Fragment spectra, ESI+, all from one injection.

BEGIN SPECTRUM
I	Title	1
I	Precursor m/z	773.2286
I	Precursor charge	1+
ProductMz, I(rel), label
167.070, 100, C9H11O3+
175.039, 7, C10H7O3+
177.055, 15, C10H9O3+
207.065, 12, C11H11O4+
209.081, 38, C11H13O4+
295.059, 5, C17H11O5+
307.058, 5, 
325.070, 10, C18H13O6+
337.070, 13, C19H13O6+
379.082, 7, C21H15O7+
391.078, 11, 
END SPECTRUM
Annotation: Composition C37H41O18+; not identified further. Likely class: Flavonoids. Elutes at 190 s.

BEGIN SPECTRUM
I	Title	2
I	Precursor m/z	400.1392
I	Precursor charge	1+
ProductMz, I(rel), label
70.065, 6, C4H8N+
72.081, 4, 
116.071, 26, C5H10NO2+
165.018, 57, C8H5O4+
167.070, 3, 
183.029, 60, C8H7O5+
191.033, 5, C10H7O4+
285.075, 100, C16H13O5+
286.079, 10, 
END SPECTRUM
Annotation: Likely formula C21H21NO7 ([M+H]+, ion C21H22NO7+). Likely class: Flavonoids. Elutes at 190 s.
Possible structures for C21H21NO7 [M+H]+ (probability): O=C1CC(c2ccc(O)cc2)Oc2cc(O)c(CN3CCCC3C(=O)O)c(O)c21 (in silico), p=15%; not listed, p=85%

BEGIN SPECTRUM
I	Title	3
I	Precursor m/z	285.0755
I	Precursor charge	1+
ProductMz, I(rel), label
107.049, 4, 
121.065, 3, 
141.018, 4, C6H5O4+
165.018, 61, C8H5O4+
183.029, 100, C8H7O5+
184.032, 3, 
191.034, 4, C10H7O4+ (loss of C6H6O)
285.076, 14, C16H13O5+ precursor
END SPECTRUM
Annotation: Composition C16H13O5+; not identified further. Elutes at 190 s.

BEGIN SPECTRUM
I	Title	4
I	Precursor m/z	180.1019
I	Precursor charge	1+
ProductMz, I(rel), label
56.965, 8, 
93.070, 2, C7H9+ (loss of C3H5NO2)
95.085, 2, C7H11+ (loss of C3H3NO2)
97.991, 3, 
105.070, 1, C8H9+ (loss of C2H5NO2)
107.086, 2, C8H11+ (loss of C2H3NO2)
110.097, 4, C7H12N+ (loss of C3H2O2)
116.002, 2, 
119.086, 2, C9H11+ (loss of CH3NO2)
120.081, 14, C8H10N+ (loss of C2H4O2)
121.089, 10, C8H11N+•
121.101, 1, C9H13+ (loss of CHNO2)
133.101, 1, 
134.096, 2, C9H12N+ (loss of CH2O2)
136.112, 5, C9H14N+ (loss of CO2)
137.060, 2, C8H9O2+ (loss of C2H5N)
138.091, 18, C8H12NO+ (loss of C2H2O)
147.044, 1, 
161.096, 2, 
161.133, 1, 
162.091, 7, C10H12NO+ (loss of H2O)
180.102, 100, C10H14NO2+ precursor
END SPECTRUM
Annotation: Composition C10H14NO2+; not identified further. Elutes at 191 s.

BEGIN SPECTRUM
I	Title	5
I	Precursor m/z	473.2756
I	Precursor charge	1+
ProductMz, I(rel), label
70.065, 100, C4H8N+
86.097, 23, C5H12N+
98.060, 8, C5H8NO+
126.055, 7, C6H8NO2+
183.149, 31, C10H19N2O+
211.144, 22, C11H19N2O2+
263.139, 31, C14H19N2O3+
360.192, 21, C19H26N3O4+
END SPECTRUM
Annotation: Likely formula C25H36N4O5 ([M+H]+, ion C25H37N4O5+). Likely class: Polypeptides. Elutes at 192 s.
Possible structures for C25H36N4O5 [M+H]+ (probability): CCC(C)C(N)C(=O)N1CCCC1C(=O)N1CCCC1C(=O)NC(Cc1ccccc1)C(=O)O (in silico), p=12%; CC(C)CC(N)C(=O)N1CCCC1C(=O)N1CCCC1C(=O)NC(Cc1ccccc1)C(=O)O (in silico), p=6%; not listed, p=82%

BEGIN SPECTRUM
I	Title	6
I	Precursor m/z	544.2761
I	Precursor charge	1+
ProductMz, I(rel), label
70.065, 100, C4H8N+
84.045, 4, 
86.097, 21, C5H12N+
98.060, 4, 
102.055, 5, C4H8NO2+
130.065, 6, C9H8N+
159.092, 5, C10H11N2+
183.149, 21, C10H19N2O+
188.071, 10, C11H10NO2+
199.108, 29, C9H15N2O3+
205.097, 6, C11H13N2O2+
211.144, 15, C11H19N2O2+
227.103, 30, C10H15N2O4+
270.123, 5, C15H16N3O2+
316.129, 14, C16H18N3O4+
340.187, 7, C16H26N3O5+
431.193, 15, C21H27N4O6+
544.278, 7, C27H38N5O7+ precursor
END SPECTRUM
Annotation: Likely formula C27H37N5O7 ([M+H]+, ion C27H38N5O7+). Likely class: Polypeptides. Elutes at 193 s.
Possible structures for C27H37N5O7 [M+H]+ (probability): CC(C)CC(N)C(=O)N1CCCC1C(=O)NC(CCC(=O)O)C(=O)NC(Cc1c[nH]c2ccccc12)C(=O)O (in silico), p=9%; CCC(C)C(N)C(=O)N1CCCC1C(=O)NC(CCC(=O)O)C(=O)NC(Cc1c[nH]c2ccccc12)C(=O)O (in silico), p=6%; not listed, p=85%

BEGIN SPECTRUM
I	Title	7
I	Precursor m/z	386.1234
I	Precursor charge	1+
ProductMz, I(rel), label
70.065, 9, C4H8N+
86.096, 5, C5H12N+
114.055, 30, C5H8NO2+
147.044, 24, C9H7O2+
177.018, 8, C9H5O4+
179.034, 8, C9H7O4+
180.102, 11, C10H14NO2+
203.033, 13, C11H7O4+
204.065, 8, C11H10NO3+
205.050, 22, C11H9O4+
220.061, 36, C11H10NO4+
221.044, 11, C11H9O5+
222.076, 9, C11H12NO4+
223.061, 14, C11H11O5+
231.029, 5, C12H7O5+
249.039, 16, C12H9O6+
266.066, 100, C12H12NO6+
267.069, 10, 
323.091, 8, C19H15O5+ (loss of CH5NO2)
340.119, 9, C19H18NO5+ (loss of CH2O2)
369.097, 13, C20H17O7+ (loss of NH3)
386.123, 87, C20H20NO7+ precursor
END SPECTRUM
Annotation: Composition C20H20NO7+; not identified further. Likely class: Flavonoids. Elutes at 193 s.

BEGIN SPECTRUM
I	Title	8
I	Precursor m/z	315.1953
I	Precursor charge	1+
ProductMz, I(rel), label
81.070, 14, C6H9+
93.070, 13, C7H9+
95.086, 16, C7H11+
105.070, 16, C8H9+
107.085, 14, C8H11+
109.101, 13, C8H13+
119.085, 18, C9H11+
137.096, 13, C9H13O+
145.102, 13, C11H13+
155.086, 16, C12H11+
159.117, 13, C12H15+
183.029, 21, 
209.132, 17, C16H17+
211.148, 25, C16H19+
241.195, 20, C18H25+ (loss of C2H2O3)
251.179, 44, C19H23+ (loss of CH2O2 + H2O)
255.065, 43, 
269.190, 100, C19H25O+ (loss of CH2O2)
270.193, 12, 
287.200, 18, C19H27O2+ (loss of CO)
297.184, 27, C20H25O2+ (loss of H2O)
315.195, 89, C20H27O3+ precursor
END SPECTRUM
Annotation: Composition C20H27O3+; not identified further. Elutes at 194 s.

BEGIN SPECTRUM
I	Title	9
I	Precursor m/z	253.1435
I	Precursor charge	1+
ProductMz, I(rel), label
81.070, 47, C6H9+
93.070, 29, C7H9+
95.086, 22, C7H11+
97.065, 16, C6H9O+
105.070, 21, C8H9+
107.086, 23, C8H11+
109.065, 32, C7H9O+
119.085, 16, C9H11+
121.065, 76, C8H9O+
139.075, 40, C8H11O2+
147.117, 35, C11H15+
157.101, 20, C12H13+ (loss of C2H8O4)
161.132, 16, C12H17+ (loss of C2H4O4)
171.116, 21, C13H15+ (loss of CH6O4)
175.111, 24, C12H15O+ (loss of C2H6O3)
189.127, 35, C13H17O+ (loss of CH2O2 + H2O)
193.122, 38, C12H17O2+ (loss of C2H4O2)
199.112, 50, C14H15O+ (loss of 3 H2O)
207.139, 16, C13H19O2+ (loss of CH2O2)
217.122, 100, C14H17O2+ (loss of 2 H2O)
235.133, 34, C14H19O3+ (loss of H2O)
253.141, 38, C14H21O4+ precursor
END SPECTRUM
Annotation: Composition C14H21O4+; not identified further. Elutes at 194 s.

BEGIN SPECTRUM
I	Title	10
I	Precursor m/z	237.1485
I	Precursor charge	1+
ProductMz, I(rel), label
67.055, 30, C5H7+
79.054, 25, C6H7+
81.070, 48, C6H9+
93.070, 33, C7H9+
95.086, 51, C7H11+
97.065, 19, C6H9O+
107.085, 32, C8H11+
109.101, 20, C8H13+
111.044, 25, C6H7O2+
121.065, 32, C8H9O+
121.101, 23, C9H13+
125.060, 46, C7H9O2+
131.086, 32, C10H11+
135.081, 27, C9H11O+
153.091, 19, C9H13O2+ (loss of C5H8O)
173.132, 53, C13H17+ (loss of CH2O2 + H2O)
177.127, 20, C12H17O+ (loss of C2H4O2)
191.143, 29, C13H19O+ (loss of CH2O2)
201.128, 44, C14H17O+ (loss of 2 H2O)
219.081, 32, 
219.138, 49, C14H19O2+ (loss of H2O)
237.147, 100, C14H21O3+ precursor
END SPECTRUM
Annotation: Composition C14H21O3+; not identified further. Elutes at 195 s.

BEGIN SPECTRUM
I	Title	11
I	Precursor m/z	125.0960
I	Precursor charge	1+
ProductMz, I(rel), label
55.018, 11, C3H3O+ (loss of C5H10)
55.055, 73, C4H7+ (loss of C4H6O)
56.965, 4, 
57.034, 3, 
67.055, 16, C5H7+ (loss of C3H6O)
69.034, 8, C4H5O+ (loss of C4H8)
69.070, 21, C5H9+ (loss of C3H4O)
71.952, 3, 
79.054, 26, C6H7+ (loss of C2H6O)
81.070, 42, C6H9+ (loss of C2H4O)
82.073, 2, 
83.049, 14, C5H7O+ (loss of C3H6)
83.086, 8, C6H11+ (loss of C2H2O)
84.045, 5, 
84.960, 58, 
91.054, 3, 
97.065, 6, C6H9O+ (loss of C2H4)
97.101, 34, C7H13+ (loss of CO)
102.970, 11, 
107.086, 20, C8H11+ (loss of H2O)
120.981, 6, 
125.096, 100, C8H13O+ precursor
END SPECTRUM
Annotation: Composition C8H13O+; not identified further. Possibly formed in the source. Elutes at 195 s.

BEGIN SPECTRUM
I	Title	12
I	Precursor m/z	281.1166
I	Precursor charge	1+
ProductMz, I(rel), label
107.049, 83, C7H7O+
133.065, 27, C9H9O+
145.065, 18, C10H9O+
159.080, 4, C11H11O+
161.060, 20, C10H9O2+
187.075, 34, C12H11O2+ (loss of C6H6O)
221.096, 3, 
235.112, 4, C17H15O+ (loss of CH2O2)
239.107, 9, C16H15O2+ (loss of C2H2O)
263.106, 35, C18H15O2+ (loss of H2O)
264.110, 3, 
281.117, 100, C18H17O3+ precursor
END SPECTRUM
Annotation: Composition C18H17O3+; not identified further. Elutes at 196 s.

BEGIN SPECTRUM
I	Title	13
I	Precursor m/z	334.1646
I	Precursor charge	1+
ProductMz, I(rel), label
81.070, 5, C6H9+
93.070, 3, 
95.085, 4, C7H11+
105.070, 4, C8H9+
107.049, 34, C7H7O+
107.085, 3, 
109.101, 6, C8H13+
119.085, 3, 
133.065, 60, C9H9O+
145.065, 12, C10H9O+
153.091, 3, 
161.060, 7, C10H9O2+
162.055, 4, C9H8NO2+
179.070, 4, 
187.075, 26, C12H11O2+
205.086, 13, C12H13O3+
239.107, 8, C16H15O2+ (loss of C2H9NO3)
255.065, 4, 
263.107, 19, C18H15O2+ (loss of H9NO3)
271.169, 6, 
281.117, 100, C18H17O3+ (loss of 2 H2O + NH3)
282.120, 11, 
END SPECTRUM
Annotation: Likely formula C18H20O5 ([M+NH4]+, ion C18H24NO5+). Elutes at 196 s.

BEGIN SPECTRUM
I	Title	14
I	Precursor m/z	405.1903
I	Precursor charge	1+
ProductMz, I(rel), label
107.049, 6, C7H7O+
131.049, 7, C9H7O+
133.065, 4, 
151.076, 3, 
161.060, 9, C10H9O2+
163.075, 18, C10H11O2+
167.070, 100, C9H11O3+
168.073, 5, 
179.071, 3, 
181.086, 6, C10H13O3+
193.086, 23, C11H13O3+
END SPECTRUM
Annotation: Composition C22H29O7+; not identified further. Elutes at 196 s.

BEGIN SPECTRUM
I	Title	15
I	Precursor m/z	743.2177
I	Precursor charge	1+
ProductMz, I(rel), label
70.066, 8, 
137.060, 100, C8H9O2+
138.063, 4, 
164.979, 3, 
167.070, 23, C9H11O3+
179.071, 71, C10H11O3+
209.081, 13, C11H13O4+
295.058, 4, 
313.072, 4, 
325.071, 17, C18H13O6+
337.070, 14, C19H13O6+
349.070, 13, C20H13O6+
361.070, 5, C21H13O6+
379.083, 17, 
391.081, 17, C22H15O7+
704.055, 4, 
END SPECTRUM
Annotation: Likely formula C36H38O17 ([M+H]+, ion C36H39O17+). Likely class: Flavonoids. Elutes at 196 s.
Possible structures for C36H38O17 [M+H]+ (probability): COc1cc(CCC(=O)OC2C(c3c(O)c(C4OC(CO)C(O)C(O)C4O)c(O)c4c(=O)cc(-c5ccc(O)cc5)oc34)OCC(O)C2O)ccc1O (in silico), p=8%; COc1cc(CCC(=O)OC2C(c3c(O)c(C4OC(CO)C(O)C(O)C4O)c4oc(-c5ccc(O)cc5)cc(=O)c4c3O)OCC(O)C2O)ccc1O (in silico), p=5%; not listed, p=87%

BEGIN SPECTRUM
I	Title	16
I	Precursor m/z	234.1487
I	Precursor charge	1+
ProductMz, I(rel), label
59.050, 7, C3H7O+
120.081, 2, C8H10N+
137.084, 4, C8H11NO+•
147.068, 3, C9H9NO+•
148.076, 23, C9H10NO+ (loss of C5H10O)
150.091, 4, C9H12NO+ (loss of C5H8O)
162.091, 2, C10H12NO+ (loss of C4H8O)
163.099, 3, C10H13NO+•
164.071, 1, C9H10NO2+ (loss of C5H10)
164.107, 3, C10H14NO+ (loss of C4H6O)
176.107, 21, C11H14NO+ (loss of C3H6O)
177.110, 1, 
188.107, 5, C12H14NO+ (loss of C2H6O)
190.122, 4, C12H16NO+ (loss of C2H4O)
191.130, 2, 
192.102, 3, C11H14NO2+ (loss of C3H6)
192.138, 26, C12H18NO+ (loss of C2H2O)
201.115, 2, 
204.102, 2, C12H14NO2+ (loss of C2H6)
216.138, 25, C14H18NO+ (loss of H2O)
217.141, 2, 
234.149, 100, C14H20NO2+ precursor
END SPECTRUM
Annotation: Composition C14H20NO2+; not identified further. Elutes at 197 s.

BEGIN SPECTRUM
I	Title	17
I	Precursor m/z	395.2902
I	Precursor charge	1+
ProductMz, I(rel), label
67.054, 6, C5H7+
70.065, 36, C4H8N+
72.081, 81, C4H10N+
81.070, 13, C6H9+
84.081, 6, C5H10N+
86.096, 11, C5H12N+
93.070, 13, C7H9+
95.086, 14, C7H11+
105.069, 8, C8H9+
107.085, 10, C8H11+
121.101, 12, C9H13+
131.085, 6, C10H11+
133.101, 6, C10H13+
147.117, 9, C11H15+
149.133, 10, C11H17+
159.117, 10, C12H15+
234.149, 33, C14H20NO2+
342.243, 10, C22H32NO2+ (loss of 2 H2O + NH3)
359.269, 14, C22H35N2O2+ (loss of 2 H2O)
360.251, 19, 
377.279, 80, C22H37N2O3+ (loss of H2O)
395.291, 100, C22H39N2O4+ precursor
END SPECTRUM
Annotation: Likely formula C22H38N2O4 ([M+H]+, ion C22H39N2O4+). Elutes at 197 s.

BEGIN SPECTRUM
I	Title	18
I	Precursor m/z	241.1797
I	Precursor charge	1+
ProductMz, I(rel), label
55.055, 32, C4H7+
67.055, 58, C5H7+
69.070, 42, C5H9+
79.054, 26, C6H7+
81.070, 78, C6H9+
93.070, 68, C7H9+
95.086, 93, C7H11+
97.065, 25, C6H9O+
107.086, 44, C8H11+
109.101, 52, C8H13+
113.059, 33, C6H9O2+
119.086, 29, C9H11+
121.101, 100, C9H13+
131.085, 26, C10H11+
135.080, 27, 
135.117, 50, C10H15+
145.101, 28, C11H13+ (loss of C3H12O3)
163.148, 38, C12H19+ (loss of C2H6O3)
177.164, 59, C13H21+ (loss of CH2O2 + H2O)
187.148, 55, C14H19+ (loss of 3 H2O)
205.158, 64, C14H21O+ (loss of 2 H2O)
223.170, 55, C14H23O2+ (loss of H2O)
END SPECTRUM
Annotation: Composition C14H25O3+; not identified further. Elutes at 198 s.

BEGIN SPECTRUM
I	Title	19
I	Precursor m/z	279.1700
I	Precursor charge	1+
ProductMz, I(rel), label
86.097, 21, C5H12N+
120.081, 100, C8H10N+
132.101, 4, C6H14NO2+
133.101, 4, 
151.112, 4, 
279.171, 5, C15H23N2O3+ precursor
END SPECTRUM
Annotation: C15H22N2O3, seen as [M+H]+. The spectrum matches H-Phe-Leu-OH, CC(C)CC(NC(=O)C(N)Cc1ccccc1)C(=O)O (MSI level 2). The isomer Phenylalanylisoleucine (CCC(C)C(NC(=O)C(N)Cc1ccccc1)C(=O)O) fits about as well. (Carboxylic acids and derivatives). Elutes at 199 s.

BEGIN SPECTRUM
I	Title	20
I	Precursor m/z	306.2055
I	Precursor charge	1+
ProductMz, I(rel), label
69.070, 6, C5H9+
81.070, 8, C6H9+
86.096, 68, C5H12N+
91.054, 18, C7H7+
93.070, 7, C7H9+
95.049, 9, C6H7O+
95.086, 4, C7H11+
105.070, 30, C8H9+
107.085, 5, C8H11+
109.065, 8, C7H9O+
119.086, 9, C9H11+
121.101, 5, C9H13+
131.085, 40, C10H11+
132.102, 43, C6H14NO2+
133.101, 100, C10H13+
134.104, 6, 
147.117, 60, C11H15+
149.133, 4, C11H17+
175.112, 28, C12H15O+
192.138, 5, C12H18NO+
260.201, 22, C17H26NO+ (loss of CH2O2)
306.206, 27, C18H28NO3+ precursor
END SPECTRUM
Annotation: Composition C18H28NO3+; not identified further. Likely class: Carboxylic acids and derivatives. Elutes at 200 s.

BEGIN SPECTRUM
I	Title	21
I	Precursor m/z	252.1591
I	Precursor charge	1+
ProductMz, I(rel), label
67.055, 16, C5H7+
69.070, 9, C5H9+
76.039, 73, C2H6NO2+
79.054, 24, C6H7+
81.070, 27, C6H9+
91.054, 9, C7H7+
93.070, 61, C7H9+
95.085, 16, C7H11+
105.070, 7, C8H9+
107.085, 45, C8H11+
109.101, 10, C8H13+
119.085, 9, C9H11+
121.101, 15, C9H13+
131.085, 9, C10H11+
133.101, 31, C10H13+
135.117, 93, C10H15+
149.132, 100, C11H17+
159.117, 14, C12H15+ (loss of C2H7NO3)
177.127, 80, C12H17O+ (loss of C2H5NO2)
182.081, 7, C9H12NO3+ (loss of C5H10)
206.153, 32, C13H20NO+ (loss of CH2O2)
252.159, 73, C14H22NO3+ precursor
END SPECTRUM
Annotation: Composition C14H22NO3+; not identified further. Likely class: Carboxylic acids and derivatives. Elutes at 200 s.

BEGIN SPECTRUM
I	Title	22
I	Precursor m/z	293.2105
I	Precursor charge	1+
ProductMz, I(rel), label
67.055, 25, C5H7+
69.070, 42, C5H9+
79.054, 18, C6H7+
81.034, 18, C5H5O+
81.070, 46, C6H9+
85.065, 16, C5H9O+
91.054, 26, C7H7+
93.070, 33, C7H9+
95.049, 16, C6H7O+
95.086, 27, C7H11+
105.070, 26, C8H9+
107.085, 22, C8H11+
119.085, 25, C9H11+
120.081, 17, 
121.101, 21, C9H13+
123.080, 19, C8H11O+
133.101, 30, C10H13+
145.101, 21, C11H13+
151.112, 25, C10H15O+
159.117, 16, C12H15+
275.200, 47, C18H27O2+ (loss of H2O)
293.211, 100, C18H29O3+ precursor
END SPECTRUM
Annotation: Lipid FA 18:3;O2 (C18H30O4, [M+H-H2O]+), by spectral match. Belongs to fatty acid. Elutes at 200 s.

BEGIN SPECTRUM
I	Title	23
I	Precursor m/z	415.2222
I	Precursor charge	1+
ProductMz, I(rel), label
70.065, 30, C4H8N+
72.081, 97, C4H10N+
86.096, 21, C5H12N+
107.049, 27, C7H7O+
116.071, 11, C5H10NO2+
137.060, 40, C8H9O2+
149.060, 10, C9H9O2+
159.092, 10, C10H11N2+
170.060, 14, C11H8NO+
179.070, 13, C10H11O3+
181.049, 16, C9H9O4+
201.052, 13, 
220.034, 56, 
220.133, 100, C13H18NO2+
224.089, 10, 
229.154, 16, C11H21N2O3+
237.160, 63, C13H21N2O2+
250.144, 78, C14H20NO3+
267.170, 49, C14H23N2O3+
397.256, 10, 
397.307, 12, 
415.224, 16, C23H31N2O5+ precursor
END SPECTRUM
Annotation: Likely formula C23H30N2O5 ([M+H]+, ion C23H31N2O5+). Likely class: Phenols. Elutes at 201 s.
Possible structures for C23H30N2O5 [M+H]+ (probability): COc1cc(CCC(=O)NCCCCNC(=O)CCc2ccc(O)cc2)ccc1O (in silico), p=22%; not listed, p=78%

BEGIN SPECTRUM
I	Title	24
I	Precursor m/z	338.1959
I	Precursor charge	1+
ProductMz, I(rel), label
81.070, 9, C6H9+
86.097, 100, C5H12N+
93.070, 8, C7H9+
95.049, 10, C6H7O+
95.085, 10, C7H11+
99.092, 46, 
111.080, 8, C7H11O+
119.086, 21, C9H11+
121.101, 10, C9H13+
124.076, 9, C7H10NO+
130.065, 8, C9H8N+
132.102, 34, C6H14NO2+
133.101, 17, C10H13+
141.113, 13, 
147.080, 22, C10H11O+
161.096, 64, C11H13O+
170.154, 8, C10H20NO+
189.091, 63, C12H13O2+
274.179, 25, C17H24NO2+ (loss of CH2O2 + H2O)
292.191, 24, C17H26NO3+ (loss of CH2O2)
320.186, 13, C18H26NO4+ (loss of H2O)
338.196, 28, C18H28NO5+ precursor
END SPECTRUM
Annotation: Composition C18H28NO5+; not identified further. Likely class: Carboxylic acids and derivatives. Elutes at 201 s.

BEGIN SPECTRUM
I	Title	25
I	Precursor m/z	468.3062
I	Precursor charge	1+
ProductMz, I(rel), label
70.065, 4, C4H8N+
84.081, 5, C5H10N+
110.071, 66, C5H8N3+
156.077, 100, C6H10N3O2+
157.080, 5, 
450.295, 5, C24H40N3O5+ (loss of H2O)
468.313, 13, 
END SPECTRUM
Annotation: Likely formula C24H41N3O6 ([M+H]+, ion C24H42N3O6+). Likely class: Carboxylic acids and derivatives. Elutes at 201 s.

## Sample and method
Species: Homo sapiens
Instrument: Q Exactive
Preparation in this study: Fecal samples resuspended in 5 or 50 percent ACN or MeOH; Q Exactive LC-MS/MS.
Sample: extract: 5% methanol; material: feces
Dataset: Fecal characterization test dataset
